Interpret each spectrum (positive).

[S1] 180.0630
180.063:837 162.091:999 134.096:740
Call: No confident match or formula. tR 65 s.

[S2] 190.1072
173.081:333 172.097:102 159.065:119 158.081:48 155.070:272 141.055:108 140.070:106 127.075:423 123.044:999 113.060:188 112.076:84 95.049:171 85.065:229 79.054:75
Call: Likely formula C8H12O4 ([M+NH4]+, ion C8H16NO4+). (p = 0.96). tR 100 s.
Assigned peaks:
173.081: C8H13O4+
172.097: C8H14NO3+
159.065: C7H11O4+
158.081: C7H12NO3+
155.070: C8H11O3+
141.055: C7H9O3+
127.075: C7H11O2+
123.044: C7H7O2+
113.060: C6H9O2+
95.049: C6H7O+
85.065: C5H9O+
79.054: C6H7+
Ranked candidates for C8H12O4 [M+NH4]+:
methyl 5,5-dimethyl-2-oxooxolane-3-carboxylate, COC(=O)C1CC(C)(C)OC1=O: 13%
methyl (2R,3R)-2,3-dimethyl-5-oxooxolane-2-carboxylate, COC(=O)C1(C)OC(=O)CC1C: 3%
other: 84%

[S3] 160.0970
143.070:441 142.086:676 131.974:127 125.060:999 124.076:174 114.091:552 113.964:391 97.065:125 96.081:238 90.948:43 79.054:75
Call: Composition C7H14NO3+; not identified further. (p = 1.00). tR 123 s.
Assigned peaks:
143.070: C7H11O3+
142.086: C7H12NO2+
125.060: C7H9O2+
124.076: C7H10NO+
114.091: C6H12NO+
97.065: C6H9O+
96.081: C6H10N+
79.054: C6H7+

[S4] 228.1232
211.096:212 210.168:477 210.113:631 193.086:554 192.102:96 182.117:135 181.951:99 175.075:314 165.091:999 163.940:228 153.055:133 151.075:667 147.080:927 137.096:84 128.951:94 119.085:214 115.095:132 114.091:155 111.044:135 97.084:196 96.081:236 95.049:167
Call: Composition C11H18NO4+; not identified further. (p = 1.00). tR 155 s.
Assigned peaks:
211.096: C11H15O4+
210.113: C11H16NO3+
193.086: C11H13O3+
192.102: C11H14NO2+
182.117: C10H16NO2+
175.075: C11H11O2+
165.091: C10H13O2+
153.055: C8H9O3+
151.075: C9H11O2+
147.080: C10H11O+
137.096: C9H13O+
119.085: C9H11+
111.044: C6H7O2+
95.049: C6H7O+

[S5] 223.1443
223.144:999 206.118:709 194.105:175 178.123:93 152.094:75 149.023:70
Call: Tentative composition C12H19N2O2+. (p = 0.83). tR 127 s.
Assigned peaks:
223.144: C12H19N2O2+ precursor
206.118: C12H16NO2+
194.105: C10H14N2O2+•
178.123: C11H16NO+
152.094: C8H12N2O+•

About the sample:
Source given for the study: environmental samples
Mass spectrometer: Q Exactive
Preparation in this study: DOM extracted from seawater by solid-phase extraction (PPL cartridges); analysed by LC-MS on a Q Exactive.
Extract: solid-phase extraction (PPL)
Material: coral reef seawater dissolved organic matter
Method: Q Exactive LC-MS
Setting: coral reef
Study: DOM - Curacao Coral Reef
Repository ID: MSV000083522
